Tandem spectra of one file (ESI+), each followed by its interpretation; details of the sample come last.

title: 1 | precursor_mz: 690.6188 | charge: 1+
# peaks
369.351|100 [C27H45+] 690.617|24 [precursor]
619.603|20 [C44H77N+•] 413.266|9
Call: The ion is C47H80NO2+. RT = 11.6 min

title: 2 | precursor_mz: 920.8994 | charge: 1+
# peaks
621.620|100 [C41H81O3+] 920.903|85 [precursor]
647.635|54 [C43H83O3+] 619.604|46 [C41H79O3+]
593.587|19 [C39H77O3+] 605.550|16
903.877|15 [C59H115O5+ (loss of NH3)] 383.331|9 [C27H43O+]
577.518|6 591.571|4 [C39H75O3+]
Call: Ion formula probably C59H118NO5+. RT = 11.8 min

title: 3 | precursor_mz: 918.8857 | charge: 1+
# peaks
918.883|100 [precursor] 621.617|81 [C41H81O3+]
897.824|80 619.601|73 [C41H79O3+]
617.585|30 [C41H77O3+] 645.616|23 [C43H81O3+]
603.534|19 901.855|12 [C59H113O5+ (loss of NH3)]
591.569|6 [C39H75O3+] 575.502|5
Call: Ion formula probably C59H116NO5+. RT = 11.6 min

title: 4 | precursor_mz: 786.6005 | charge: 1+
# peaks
786.602|100 [precursor] 184.073|19 [C5H15NO4P+]
760.585|15 [C42H83NO8P+ (loss of C2H2)]
Call: The ion is C44H85NO8P+. RT = 15.6 min

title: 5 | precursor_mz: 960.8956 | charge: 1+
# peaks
960.896|100 [precursor] 904.838|31 [C57H110NO6+ (loss of C4H8)]
663.630|18 [C43H83O4+] 575.503|17 [C37H67O4+]
687.630|16 [C45H83O4+] 607.602|14 [C40H79O3+]
603.533|10 [C39H71O4+] 758.567|10
904.741|8 605.547|8 [C39H73O4+]
661.613|7 [C43H81O4+] 617.586|5 [C41H77O3+]
604.534|4 605.583|3
904.689|3 589.517|2 [C38H69O4+]
659.599|2 [C43H79O4+] 631.601|2 [C42H79O3+]
Call: The ion is C61H118NO6+. Likely class: Glycerolipids. RT = 11.5 min

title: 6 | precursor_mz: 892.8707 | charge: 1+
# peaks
593.587|100 [C39H77O3+] 619.602|84 [C41H79O3+]
892.870|79 [precursor] 577.519|18
875.841|17 [C57H111O5+ (loss of NH3)] 871.808|16
591.570|15 [C39H75O3+] 605.550|6
565.554|6 [C37H73O3+]
Call: Ion formula probably C57H114NO5+. RT = 11.5 min

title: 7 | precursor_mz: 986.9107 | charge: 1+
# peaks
986.913|100 [precursor] 687.628|24 [C45H83O4+]
960.897|23 [C61H118NO6+ (loss of C2H2)] 601.518|22 [C39H69O4+]
689.642|18 [C45H85O4+] 663.629|6 [C43H83O4+]
575.502|4 [C37H67O4+] 603.533|2 [C39H71O4+]
960.731|2 969.888|2 [C63H117O6+ (loss of NH3)]
661.613|2 [C43H81O4+] 904.842|2
659.598|1 [C43H79O4+]
Call: The ion is C63H120NO6+. Likely class: Glycerolipids. RT = 11.5 min

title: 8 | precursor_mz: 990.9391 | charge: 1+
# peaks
990.942|100 [precursor] 691.658|23 [C45H87O4+]
717.675|14 [C47H89O4+] 605.550|13 [C39H73O4+]
689.644|12 [C45H85O4+] 577.518|12 [C37H69O4+]
633.582|2 [C41H77O4+] 663.627|2 [C43H83O4+]
661.616|2 [C43H81O4+]
Call: Lipid: TG 60:1 (C63H120O6, [M+NH4]+). Only the total of carbons and double bonds is known. RT = 11.9 min

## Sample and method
Sample origin: Mus musculus
Material: plasma
Treatment: maternal Western high-fat diet, no BPA
Time: 10 months
Dataset: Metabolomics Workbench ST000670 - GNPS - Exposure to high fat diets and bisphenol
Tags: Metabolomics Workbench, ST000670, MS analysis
